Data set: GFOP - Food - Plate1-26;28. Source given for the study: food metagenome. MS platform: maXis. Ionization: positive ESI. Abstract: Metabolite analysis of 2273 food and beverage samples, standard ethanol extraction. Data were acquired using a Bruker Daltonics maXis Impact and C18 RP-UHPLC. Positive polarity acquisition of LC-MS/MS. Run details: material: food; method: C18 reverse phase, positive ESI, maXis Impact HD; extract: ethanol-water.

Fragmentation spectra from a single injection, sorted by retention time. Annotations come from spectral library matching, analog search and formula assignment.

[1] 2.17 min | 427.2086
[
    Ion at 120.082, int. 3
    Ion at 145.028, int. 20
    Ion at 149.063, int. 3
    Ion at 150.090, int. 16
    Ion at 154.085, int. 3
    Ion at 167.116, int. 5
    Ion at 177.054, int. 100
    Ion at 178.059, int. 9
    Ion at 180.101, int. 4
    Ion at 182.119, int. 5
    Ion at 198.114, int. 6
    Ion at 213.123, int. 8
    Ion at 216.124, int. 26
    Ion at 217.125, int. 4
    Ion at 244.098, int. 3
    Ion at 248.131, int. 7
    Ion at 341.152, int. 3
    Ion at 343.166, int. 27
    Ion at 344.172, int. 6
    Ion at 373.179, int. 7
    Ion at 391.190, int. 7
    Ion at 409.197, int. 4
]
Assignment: Ion C20H31N2O8+, likely [M+H]+ of C20H30N2O8; structure open.
Peak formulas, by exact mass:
  145.028 C9H5O2+
  177.054 C10H9O3+
  182.119 C10H16NO2+
  213.123 C10H17N2O3+
  216.124 C10H18NO4+
  343.166 C19H23N2O4+ loss of CH8O4
Ranked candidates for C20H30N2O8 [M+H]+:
  COc1cc(C=CC(=O)NCCCCNCC(=O)C(O)C(O)C(O)CO)ccc1O (in silico) 0.22
  other 0.78

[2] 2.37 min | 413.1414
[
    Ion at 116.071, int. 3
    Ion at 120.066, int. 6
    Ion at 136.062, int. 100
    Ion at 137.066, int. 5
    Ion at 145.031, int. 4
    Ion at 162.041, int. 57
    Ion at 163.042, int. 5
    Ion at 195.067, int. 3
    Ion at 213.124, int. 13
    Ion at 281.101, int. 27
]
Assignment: Putatively N6-Threonylcarbamoyladenosine (C15H20N6O8, [M+H]+): CC(O)C(NC(=O)Nc1ncnc2c1ncn2C1OC(CO)C(O)C1O)C(=O)O. (Purine nucleosides).
Peak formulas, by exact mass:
  120.066 C4H10NO3+
  136.062 C5H6N5+ protonated adenine

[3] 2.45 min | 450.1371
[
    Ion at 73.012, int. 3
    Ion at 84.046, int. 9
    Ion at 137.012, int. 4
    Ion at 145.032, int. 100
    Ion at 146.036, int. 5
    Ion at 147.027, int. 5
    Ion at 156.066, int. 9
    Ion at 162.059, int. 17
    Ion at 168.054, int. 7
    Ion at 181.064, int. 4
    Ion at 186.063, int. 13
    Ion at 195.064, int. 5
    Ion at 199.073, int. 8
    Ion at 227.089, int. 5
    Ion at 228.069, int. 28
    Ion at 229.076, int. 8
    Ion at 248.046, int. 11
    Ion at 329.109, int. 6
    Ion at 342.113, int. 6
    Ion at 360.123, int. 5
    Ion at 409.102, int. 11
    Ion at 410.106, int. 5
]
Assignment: Ion C17H28N3O7S2+, likely [M+H]+ of C17H27N3O7S2; structure open. Likely class: Carboxylic acids and derivatives.
Peak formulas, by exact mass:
  145.032 C6H9O2S+
  156.066 C7H10NO3+
  181.064 C5H13N2O3S+
  186.063 C7H10N2O4+•
  227.089 C15H15S+
  228.069 C10H14NO3S+
  229.076 C16H9N2+
  248.046 C8H12N2O5S+•
  329.109 C12H25O6S2+ loss of C5H3N3O
  360.123 C14H22N3O6S+ loss of C3H6OS
Ranked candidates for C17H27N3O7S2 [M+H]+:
  C=CCSCC(NC(=O)CCC(N)C(=O)NC(C[S+]([O-])CC=C)C(=O)O)C(=O)O (in silico) 0.17
  CC=CSCC(NC(=O)C(CS(=O)C=CC)NC(=O)CCC(N)C(=O)O)C(=O)O 0.07
  other 0.76

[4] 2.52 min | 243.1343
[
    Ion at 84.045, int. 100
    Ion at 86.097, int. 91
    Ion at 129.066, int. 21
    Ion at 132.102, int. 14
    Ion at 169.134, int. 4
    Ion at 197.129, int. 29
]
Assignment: Ion formula C11H19N2O4+; adduct and structure open. Likely class: Carboxylic acids and derivatives.
Peak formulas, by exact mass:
  84.045 C4H6NO+ loss of C7H13NO3
  86.097 C5H12N+ loss of C6H7NO4
  129.066 C5H9N2O2+ loss of C6H10O2
  132.102 C6H14NO2+ loss of C5H5NO2
  169.134 C9H17N2O+ loss of C2H2O3
  197.129 C10H17N2O2+ loss of CH2O2

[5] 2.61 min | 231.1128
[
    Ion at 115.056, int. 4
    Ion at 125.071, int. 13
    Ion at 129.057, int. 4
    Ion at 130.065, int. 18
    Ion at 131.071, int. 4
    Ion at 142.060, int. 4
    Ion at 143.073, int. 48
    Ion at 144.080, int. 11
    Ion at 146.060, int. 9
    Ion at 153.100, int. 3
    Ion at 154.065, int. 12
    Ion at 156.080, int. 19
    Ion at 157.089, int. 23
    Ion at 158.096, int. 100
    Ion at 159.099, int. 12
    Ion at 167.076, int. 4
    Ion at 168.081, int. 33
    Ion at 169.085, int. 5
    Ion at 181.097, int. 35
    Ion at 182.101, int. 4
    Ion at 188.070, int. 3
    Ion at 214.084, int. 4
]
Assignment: [M+H]+ of C13H14N2O2. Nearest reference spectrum Tetrahydroharman-3-carboxylic acid, CC1NC(C(=O)O)Cc2c1[nH]c1ccccc21; the fit is partial, so an isomer is as likely. Class: Alkaloids and derivatives / Harmala alkaloids.
Peak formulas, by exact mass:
  130.065 C9H8N+ loss of C4H7NO2
  143.073 C10H9N+•
  146.060 C9H8NO+ loss of C4H7NO
  154.065 C11H8N+ loss of C2H7NO2
  156.080 C11H10N+ loss of C2H5NO2
  157.089 C11H11N+•
  158.096 C11H12N+ loss of C2H3NO2
  168.081 C12H10N+ loss of CH5NO2
  188.070 C11H10NO2+ loss of C2H5N

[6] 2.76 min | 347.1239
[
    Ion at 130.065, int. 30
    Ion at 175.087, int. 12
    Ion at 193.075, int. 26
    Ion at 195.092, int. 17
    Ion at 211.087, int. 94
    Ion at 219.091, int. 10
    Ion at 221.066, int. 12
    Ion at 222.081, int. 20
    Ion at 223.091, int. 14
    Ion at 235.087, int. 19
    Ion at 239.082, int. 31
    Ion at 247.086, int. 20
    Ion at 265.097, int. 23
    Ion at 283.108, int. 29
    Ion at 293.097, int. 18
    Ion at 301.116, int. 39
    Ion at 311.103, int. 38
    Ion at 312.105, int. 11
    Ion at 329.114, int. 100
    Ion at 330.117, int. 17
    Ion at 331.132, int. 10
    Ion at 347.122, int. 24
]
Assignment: Ion C17H19N2O6+, likely [M+H]+ of C17H18N2O6; structure open.
Peak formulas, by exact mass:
  130.065 C9H8N+
  175.087 C10H11N2O+ loss of C7H8O5
  193.075 C13H9N2+ loss of C4H10O6
  195.092 C13H11N2+ loss of C4H8O6
  211.087 C13H11N2O+ loss of C4H8O5
  219.091 C15H11N2+ loss of C2H8O6
  235.087 C15H11N2O+ loss of C2H8O5
  239.082 C14H11N2O2+ loss of C3H8O4
  247.086 C16H11N2O+ loss of CH8O5
  265.097 C16H13N2O2+ loss of CH6O4
  283.108 C16H15N2O3+ loss of CH2O2 + H2O
  311.103 C17H15N2O4+ loss of 2 H2O
  329.114 C17H17N2O5+ loss of H2O
  347.122 C17H19N2O6+ (precursor)
Ranked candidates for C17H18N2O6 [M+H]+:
  O=C(O)c1cc2c([nH]c3ccccc32)c(C(O)CC(O)C(O)CO)n1 (in silico) 0.14
  other 0.86

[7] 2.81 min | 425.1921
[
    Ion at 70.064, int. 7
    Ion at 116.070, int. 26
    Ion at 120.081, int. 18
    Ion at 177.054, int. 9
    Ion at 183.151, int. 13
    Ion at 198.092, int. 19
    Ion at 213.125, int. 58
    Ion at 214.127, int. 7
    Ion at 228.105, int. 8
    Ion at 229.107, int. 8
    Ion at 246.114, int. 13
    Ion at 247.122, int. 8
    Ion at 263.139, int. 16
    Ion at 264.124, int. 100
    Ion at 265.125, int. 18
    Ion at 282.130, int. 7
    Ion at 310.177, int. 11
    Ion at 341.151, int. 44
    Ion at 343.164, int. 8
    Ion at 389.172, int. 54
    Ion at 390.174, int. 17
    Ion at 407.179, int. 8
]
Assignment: Ion C20H29N2O8+, likely [M+H]+ of C20H28N2O8; structure open. Likely class: Carboxylic acids and derivatives.
Peak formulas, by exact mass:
  70.064 C4H8N+
  116.070 C5H10NO2+
  120.081 C8H10N+
  229.107 C11H17O5+ loss of C9H12N2O3
  246.114 C17H14N2+•
  247.122 C17H15N2+ loss of C3H14O8
  263.139 C14H19N2O3+ loss of C6H10O5
  264.124 C14H18NO4+ loss of C6H11NO4
  310.177 C17H26O5+•
  389.172 C20H25N2O6+ loss of 2 H2O
Ranked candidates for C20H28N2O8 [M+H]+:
  O=C(CNC(Cc1ccccc1)C(=O)N1CCCC1C(=O)O)C(O)C(O)C(O)CO (in silico) 0.19
  O=C(O)C1CCCN1C(=O)C(Cc1ccccc1)NCC1(O)OC(CO)C(O)C1O (in silico) 0.04
  other 0.77

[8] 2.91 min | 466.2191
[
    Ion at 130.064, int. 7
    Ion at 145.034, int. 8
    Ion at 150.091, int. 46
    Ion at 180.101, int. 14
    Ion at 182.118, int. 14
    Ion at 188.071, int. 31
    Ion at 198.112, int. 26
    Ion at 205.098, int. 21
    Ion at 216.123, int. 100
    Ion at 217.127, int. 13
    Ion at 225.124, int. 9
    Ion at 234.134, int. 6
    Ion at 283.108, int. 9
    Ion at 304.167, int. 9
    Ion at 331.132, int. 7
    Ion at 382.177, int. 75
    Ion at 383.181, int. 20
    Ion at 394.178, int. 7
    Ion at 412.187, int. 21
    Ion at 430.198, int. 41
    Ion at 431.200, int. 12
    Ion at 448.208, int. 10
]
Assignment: Ion C22H32N3O8+, likely [M+H]+ of C22H31N3O8; structure open. Likely class: Carboxylic acids and derivatives.
Peak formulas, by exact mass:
  150.091 C9H12NO+
  180.101 C10H14NO2+
  182.118 C10H16NO2+
  188.071 C11H10NO2+
  198.112 C10H16NO3+
  205.098 C11H13N2O2+
  216.123 C10H18NO4+
  225.124 C11H17N2O3+
  234.134 C10H20NO5+
  382.177 C21H24N3O4+ loss of CH8O4
  412.187 C22H26N3O5+ loss of 3 H2O
  430.198 C22H28N3O6+ loss of 2 H2O
  448.208 C22H30N3O7+ loss of H2O
Ranked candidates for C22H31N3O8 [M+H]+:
  CC(C)C(NCC(=O)C(O)C(O)C(O)CO)C(=O)NC(Cc1c[nH]c2ccccc12)C(=O)O (in silico) 0.12
  CC(C)C(NCC1(O)OC(CO)C(O)C1O)C(=O)NC(Cc1c[nH]c2ccccc12)C(=O)O (in silico) 0.07
  other 0.81

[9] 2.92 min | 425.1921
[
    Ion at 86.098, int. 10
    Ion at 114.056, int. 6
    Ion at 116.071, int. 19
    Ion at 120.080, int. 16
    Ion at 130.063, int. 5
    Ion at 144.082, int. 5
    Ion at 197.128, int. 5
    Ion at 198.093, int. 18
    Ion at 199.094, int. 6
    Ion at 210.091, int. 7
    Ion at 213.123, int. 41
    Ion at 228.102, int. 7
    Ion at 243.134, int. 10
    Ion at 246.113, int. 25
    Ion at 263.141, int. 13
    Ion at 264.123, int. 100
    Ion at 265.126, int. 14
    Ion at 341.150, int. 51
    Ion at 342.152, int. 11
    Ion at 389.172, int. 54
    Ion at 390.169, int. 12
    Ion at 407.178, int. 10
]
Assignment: Ion C20H29N2O8+, likely [M+H]+ of C20H28N2O8; structure open. Likely class: Carboxylic acids and derivatives.
Peak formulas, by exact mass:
  114.056 C5H8NO2+
  116.071 C5H10NO2+
  197.128 C10H17N2O2+
  210.091 C14H12NO+
  213.123 C10H17N2O3+
  228.102 C14H14NO2+ loss of C6H15NO6
  243.134 C11H19N2O4+ loss of C9H10O4
  246.113 C14H16NO3+ loss of C6H13NO5
  264.123 C14H18NO4+ loss of C6H11NO4
  341.150 C19H21N2O4+ loss of CH8O4
Ranked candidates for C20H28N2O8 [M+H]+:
  O=C(CNC(Cc1ccccc1)C(=O)N1CCCC1C(=O)O)C(O)C(O)C(O)CO (in silico) 0.19
  O=C(O)C1CCCN1C(=O)C(Cc1ccccc1)NCC1(O)OC(CO)C(O)C1O (in silico) 0.04
  other 0.77

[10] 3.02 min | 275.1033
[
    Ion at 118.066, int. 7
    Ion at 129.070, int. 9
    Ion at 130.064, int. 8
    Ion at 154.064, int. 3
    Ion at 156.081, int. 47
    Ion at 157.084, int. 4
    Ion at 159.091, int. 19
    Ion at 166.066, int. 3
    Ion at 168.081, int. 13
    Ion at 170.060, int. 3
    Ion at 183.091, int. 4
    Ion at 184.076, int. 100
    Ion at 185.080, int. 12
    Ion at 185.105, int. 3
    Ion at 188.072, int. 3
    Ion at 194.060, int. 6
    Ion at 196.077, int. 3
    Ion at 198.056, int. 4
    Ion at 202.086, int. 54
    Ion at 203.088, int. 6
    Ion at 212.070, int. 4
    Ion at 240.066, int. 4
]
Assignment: Level 4: C14H15N2O4+.
Peak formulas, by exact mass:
  118.066 C8H8N+ loss of C6H7NO4
  129.070 C10H9+ loss of C4H6N2O4
  130.064 C9H8N+ loss of C5H7NO4
  156.081 C11H10N+ loss of C3H5NO4
  159.091 C10H11N2+ loss of C4H4O4
  168.081 C12H10N+ loss of C2H5NO4
  183.091 C12H11N2+ loss of C2H4O4
  184.076 C12H10NO+ loss of C2H5NO3
  194.060 C13H8NO+ loss of CH7NO3
  202.086 C12H12NO2+ loss of C2H3NO2
  212.070 C13H10NO2+ loss of CH5NO2
  240.066 C14H10NO3+ loss of H2O + NH3

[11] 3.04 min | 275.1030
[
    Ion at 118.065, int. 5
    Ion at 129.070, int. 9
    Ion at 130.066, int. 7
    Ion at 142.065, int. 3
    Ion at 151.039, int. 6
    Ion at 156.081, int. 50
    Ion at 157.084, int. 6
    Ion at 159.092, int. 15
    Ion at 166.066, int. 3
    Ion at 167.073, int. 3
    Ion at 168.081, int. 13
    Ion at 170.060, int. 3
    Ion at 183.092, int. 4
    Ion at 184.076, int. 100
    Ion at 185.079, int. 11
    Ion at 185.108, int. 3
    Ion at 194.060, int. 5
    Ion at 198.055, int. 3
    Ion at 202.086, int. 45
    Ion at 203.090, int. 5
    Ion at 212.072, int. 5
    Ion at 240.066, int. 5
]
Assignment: Level 4: C14H15N2O4+.
Peak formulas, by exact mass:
  118.065 C8H8N+ loss of C6H7NO4
  129.070 C10H9+ loss of C4H6N2O4
  130.066 C9H8N+ loss of C5H7NO4
  151.039 C8H7O3+ loss of C6H8N2O
  156.081 C11H10N+ loss of C3H5NO4
  159.092 C10H11N2+ loss of C4H4O4
  168.081 C12H10N+ loss of C2H5NO4
  183.092 C12H11N2+ loss of C2H4O4
  184.076 C12H10NO+ loss of C2H5NO3
  194.060 C13H8NO+ loss of CH7NO3
  202.086 C12H12NO2+ loss of C2H3NO2
  212.072 C13H10NO2+ loss of CH5NO2
  240.066 C14H10NO3+ loss of H2O + NH3

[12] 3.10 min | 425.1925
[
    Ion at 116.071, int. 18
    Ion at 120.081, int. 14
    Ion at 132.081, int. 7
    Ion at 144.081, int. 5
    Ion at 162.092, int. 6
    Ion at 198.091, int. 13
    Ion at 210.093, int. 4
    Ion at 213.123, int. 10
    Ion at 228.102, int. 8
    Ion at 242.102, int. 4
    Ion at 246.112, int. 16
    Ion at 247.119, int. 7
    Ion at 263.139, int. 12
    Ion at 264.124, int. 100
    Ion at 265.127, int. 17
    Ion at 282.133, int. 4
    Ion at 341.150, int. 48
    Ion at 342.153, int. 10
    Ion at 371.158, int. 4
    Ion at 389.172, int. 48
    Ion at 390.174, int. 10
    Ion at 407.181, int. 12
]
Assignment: Ion C20H29N2O8+, likely [M+H]+ of C20H28N2O8; structure open. Likely class: Carboxylic acids and derivatives.
Peak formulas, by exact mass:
  116.071 C5H10NO2+
  120.081 C8H10N+
  132.081 C9H10N+
  144.081 C10H10N+
  162.092 C10H12NO+
  198.091 C13H12NO+
  213.123 C10H17N2O3+
  228.102 C14H14NO2+ loss of C6H15NO6
  242.102 C11H16NO5+ loss of C9H13NO3
  246.112 C14H16NO3+ loss of C6H13NO5
  263.139 C14H19N2O3+ loss of C6H10O5
  264.124 C14H18NO4+ loss of C6H11NO4
  282.133 C14H20NO5+ loss of C6H9NO3
  341.150 C19H21N2O4+ loss of CH8O4
  389.172 C20H25N2O6+ loss of 2 H2O
  407.181 C20H27N2O7+ loss of H2O
Ranked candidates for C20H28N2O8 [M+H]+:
  O=C(CNC(Cc1ccccc1)C(=O)N1CCCC1C(=O)O)C(O)C(O)C(O)CO (in silico) 0.19
  O=C(O)C1CCCN1C(=O)C(Cc1ccccc1)NCC1(O)OC(CO)C(O)C1O (in silico) 0.04
  other 0.77

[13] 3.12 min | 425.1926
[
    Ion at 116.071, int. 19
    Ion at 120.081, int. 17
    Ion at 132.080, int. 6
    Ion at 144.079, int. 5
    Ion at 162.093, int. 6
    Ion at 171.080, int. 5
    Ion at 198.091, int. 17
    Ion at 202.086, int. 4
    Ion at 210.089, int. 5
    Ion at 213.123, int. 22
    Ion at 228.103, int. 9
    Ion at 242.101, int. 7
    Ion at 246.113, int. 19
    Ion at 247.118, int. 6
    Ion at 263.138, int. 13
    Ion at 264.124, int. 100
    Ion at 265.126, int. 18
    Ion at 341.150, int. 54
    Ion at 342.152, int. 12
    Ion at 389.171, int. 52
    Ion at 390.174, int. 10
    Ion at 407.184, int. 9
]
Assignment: Ion C20H29N2O8+, likely [M+H]+ of C20H28N2O8; structure open. Likely class: Carboxylic acids and derivatives.
Peak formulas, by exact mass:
  116.071 C5H10NO2+
  120.081 C8H10N+
  132.080 C9H10N+
  171.080 C12H11O+
  198.091 C13H12NO+
  202.086 C12H12NO2+
  213.123 C10H17N2O3+
  228.103 C14H14NO2+ loss of C6H15NO6
  246.113 C14H16NO3+ loss of C6H13NO5
  263.138 C14H19N2O3+ loss of C6H10O5
  264.124 C14H18NO4+ loss of C6H11NO4
  341.150 C19H21N2O4+ loss of CH8O4
  389.171 C20H25N2O6+ loss of 2 H2O
Ranked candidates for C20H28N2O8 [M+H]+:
  O=C(CNC(Cc1ccccc1)C(=O)N1CCCC1C(=O)O)C(O)C(O)C(O)CO (in silico) 0.19
  O=C(O)C1CCCN1C(=O)C(Cc1ccccc1)NCC1(O)OC(CO)C(O)C1O (in silico) 0.04
  other 0.77

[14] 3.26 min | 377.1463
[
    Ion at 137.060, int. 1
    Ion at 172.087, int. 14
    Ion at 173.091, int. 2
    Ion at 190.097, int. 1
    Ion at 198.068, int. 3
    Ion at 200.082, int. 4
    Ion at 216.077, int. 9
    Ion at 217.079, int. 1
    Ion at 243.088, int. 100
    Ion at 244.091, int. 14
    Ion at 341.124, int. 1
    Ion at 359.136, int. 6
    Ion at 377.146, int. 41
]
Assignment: Level 2: Riboflavin | C17H20N4O6 | [M+H]+ | Cc1cc2nc3c(=O)[nH]c(=O)nc-3n(CC(O)C(O)C(O)CO)c2cc1C No standard was run, so an isomer is possible. Belongs to Organoheterocyclic compounds > Pteridines and derivatives.
Peak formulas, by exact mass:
  172.087 C10H10N3+
  200.082 C11H10N3O+ loss of C6H11NO5
  243.088 C12H11N4O2+ loss of C5H10O4
  341.124 C17H17N4O4+ loss of 2 H2O
  359.136 C17H19N4O5+ loss of H2O
  377.146 C17H21N4O6+ (precursor)

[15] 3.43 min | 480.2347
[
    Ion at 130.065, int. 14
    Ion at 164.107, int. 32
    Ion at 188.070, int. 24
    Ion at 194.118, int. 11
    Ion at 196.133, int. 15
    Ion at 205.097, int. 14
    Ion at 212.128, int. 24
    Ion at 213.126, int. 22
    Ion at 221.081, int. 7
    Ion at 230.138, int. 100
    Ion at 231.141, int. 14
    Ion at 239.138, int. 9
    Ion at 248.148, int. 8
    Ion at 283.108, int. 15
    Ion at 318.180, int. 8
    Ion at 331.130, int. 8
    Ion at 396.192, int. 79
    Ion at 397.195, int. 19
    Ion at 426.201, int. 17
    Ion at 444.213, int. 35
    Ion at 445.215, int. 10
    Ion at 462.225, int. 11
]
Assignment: Ion C23H34N3O8+, likely [M+H]+ of C23H33N3O8; structure open. Likely class: Carboxylic acids and derivatives.
Peak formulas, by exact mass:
  130.065 C9H8N+
  164.107 C10H14NO+
  188.070 C11H10NO2+
  194.118 C11H16NO2+
  196.133 C11H18NO2+
  205.097 C11H13N2O2+
  212.128 C11H18NO3+
  213.126 C13H15N3+•
  221.081 C12H13O4+
  230.138 C11H20NO4+
  248.148 C11H22NO5+
  396.192 C22H26N3O4+ loss of CH8O4
  426.201 C23H28N3O5+ loss of 3 H2O
  444.213 C23H30N3O6+ loss of 2 H2O
  462.225 C23H32N3O7+ loss of H2O
Ranked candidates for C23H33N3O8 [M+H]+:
  CC(C)CC(NCC(=O)C(O)C(O)C(O)CO)C(=O)NC(Cc1c[nH]c2ccccc12)C(=O)O (in silico) 0.15
  CCC(C)C(NCC(=O)C(O)C(O)C(O)CO)C(=O)NC(Cc1c[nH]c2ccccc12)C(=O)O (in silico) 0.04
  other 0.81

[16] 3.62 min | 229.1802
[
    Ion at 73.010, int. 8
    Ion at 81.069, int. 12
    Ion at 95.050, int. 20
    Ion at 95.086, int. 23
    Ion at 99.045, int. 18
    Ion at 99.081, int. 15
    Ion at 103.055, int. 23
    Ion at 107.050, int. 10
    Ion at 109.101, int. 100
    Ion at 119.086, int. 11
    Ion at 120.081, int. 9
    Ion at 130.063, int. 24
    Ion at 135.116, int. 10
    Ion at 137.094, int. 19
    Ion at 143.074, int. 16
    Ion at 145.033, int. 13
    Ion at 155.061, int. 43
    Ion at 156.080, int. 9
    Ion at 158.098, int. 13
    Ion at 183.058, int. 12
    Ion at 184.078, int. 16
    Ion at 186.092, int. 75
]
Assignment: Ion formula C13H25O3+; adduct and structure open.
Peak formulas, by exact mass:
  81.069 C6H9+ loss of C7H16O3
  95.050 C6H7O+ loss of C7H18O2
  95.086 C7H11+ loss of C6H14O3
  99.045 C5H7O2+ loss of C8H18O
  99.081 C6H11O+ loss of C7H14O2
  103.055 C8H7+ loss of C5H18O3
  109.101 C8H13+ loss of C5H12O3
  119.086 C9H11+ loss of C4H14O3
  135.116 C10H15+ loss of C3H10O3

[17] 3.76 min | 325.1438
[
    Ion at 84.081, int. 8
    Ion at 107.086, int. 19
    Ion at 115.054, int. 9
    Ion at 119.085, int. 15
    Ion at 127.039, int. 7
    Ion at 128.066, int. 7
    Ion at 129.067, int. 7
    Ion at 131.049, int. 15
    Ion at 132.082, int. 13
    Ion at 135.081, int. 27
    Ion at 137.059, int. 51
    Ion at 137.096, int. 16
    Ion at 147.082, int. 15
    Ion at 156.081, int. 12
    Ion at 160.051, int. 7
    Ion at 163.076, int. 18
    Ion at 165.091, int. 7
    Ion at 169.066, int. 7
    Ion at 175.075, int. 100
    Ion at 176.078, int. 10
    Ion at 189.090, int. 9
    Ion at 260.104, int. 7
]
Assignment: Ion formula C20H21O4+; adduct and structure open.
Peak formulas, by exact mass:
  107.086 C8H11+
  115.054 C9H7+
  119.085 C9H11+
  127.039 C6H7O3+ loss of C14H14O
  131.049 C9H7O+ loss of C11H14O3
  135.081 C9H11O+ loss of C11H10O3
  137.059 C8H9O2+ loss of C12H12O2
  137.096 C9H13O+ loss of C11H8O3
  163.076 C10H11O2+ loss of C10H10O2
  165.091 C10H13O2+ loss of C10H8O2
  169.066 C12H9O+ loss of C8H12O3
  175.075 C11H11O2+ loss of C9H10O2
  189.090 C12H13O2+ loss of C8H8O2

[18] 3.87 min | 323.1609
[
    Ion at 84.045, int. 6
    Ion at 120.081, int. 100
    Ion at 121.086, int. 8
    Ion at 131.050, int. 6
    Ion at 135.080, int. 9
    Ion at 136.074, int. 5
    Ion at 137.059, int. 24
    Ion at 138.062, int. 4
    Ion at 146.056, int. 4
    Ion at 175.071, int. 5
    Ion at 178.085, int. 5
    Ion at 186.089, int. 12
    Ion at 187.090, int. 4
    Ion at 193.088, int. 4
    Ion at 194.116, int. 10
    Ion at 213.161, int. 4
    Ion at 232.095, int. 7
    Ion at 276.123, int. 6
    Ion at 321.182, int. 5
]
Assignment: Ion C16H23N2O5+, likely [M+H]+ of C16H22N2O5; structure open. Likely class: Carboxylic acids and derivatives.
Peak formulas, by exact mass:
  120.081 C8H10N+
  135.080 C9H11O+ loss of C7H12N2O4
  137.059 C8H9O2+ loss of C8H14N2O3
  175.071 C6H11N2O4+ loss of C10H12O
  276.123 C15H18NO4+ loss of CH5NO
Ranked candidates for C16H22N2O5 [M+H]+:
  CCOC(=O)C(Cc1ccccc1)NC(=O)CCC(N)C(=O)O (in silico) 0.21
  other 0.79

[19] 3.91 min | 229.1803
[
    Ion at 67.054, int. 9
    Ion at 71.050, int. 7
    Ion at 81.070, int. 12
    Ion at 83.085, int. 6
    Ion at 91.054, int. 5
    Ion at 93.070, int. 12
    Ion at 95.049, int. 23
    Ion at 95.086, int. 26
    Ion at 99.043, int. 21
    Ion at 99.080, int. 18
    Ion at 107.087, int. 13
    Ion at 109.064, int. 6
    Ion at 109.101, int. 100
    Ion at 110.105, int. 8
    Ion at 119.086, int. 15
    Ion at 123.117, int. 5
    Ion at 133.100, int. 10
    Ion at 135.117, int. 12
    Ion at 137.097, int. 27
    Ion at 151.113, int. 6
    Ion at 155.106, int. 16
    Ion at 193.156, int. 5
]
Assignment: Ion C13H25O3+, likely [M+H]+ of C13H24O3; structure open.
Peak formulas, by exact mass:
  67.054 C5H7+ loss of C8H18O3
  71.050 C4H7O+ loss of C9H18O2
  81.070 C6H9+ loss of C7H16O3
  83.085 C6H11+ loss of C7H14O3
  91.054 C7H7+ loss of C6H18O3
  93.070 C7H9+ loss of C6H16O3
  95.049 C6H7O+ loss of C7H18O2
  95.086 C7H11+ loss of C6H14O3
  99.080 C6H11O+ loss of C7H14O2
  109.064 C7H9O+ loss of C6H16O2
  109.101 C8H13+ loss of C5H12O3
  119.086 C9H11+ loss of C4H14O3
  123.117 C9H15+ loss of C4H10O3
  135.117 C10H15+ loss of C3H10O3
  155.106 C9H15O2+ loss of C4H10O

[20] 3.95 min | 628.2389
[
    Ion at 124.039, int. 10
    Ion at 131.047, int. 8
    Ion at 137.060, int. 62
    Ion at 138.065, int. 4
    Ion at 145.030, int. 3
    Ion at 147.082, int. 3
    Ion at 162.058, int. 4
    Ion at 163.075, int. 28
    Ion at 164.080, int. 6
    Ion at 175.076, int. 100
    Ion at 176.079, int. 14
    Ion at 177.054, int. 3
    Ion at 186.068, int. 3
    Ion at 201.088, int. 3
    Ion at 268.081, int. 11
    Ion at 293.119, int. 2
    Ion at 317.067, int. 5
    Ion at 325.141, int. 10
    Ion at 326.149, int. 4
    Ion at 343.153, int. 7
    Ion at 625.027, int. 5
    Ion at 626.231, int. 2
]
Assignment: Ion formula C32H38NO12+; adduct and structure open.
Peak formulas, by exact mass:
  124.039 C6H6NO2+
  137.060 C8H9O2+
  163.075 C10H11O2+
  175.076 C11H11O2+
  268.081 C12H14NO6+
  343.153 C20H23O5+
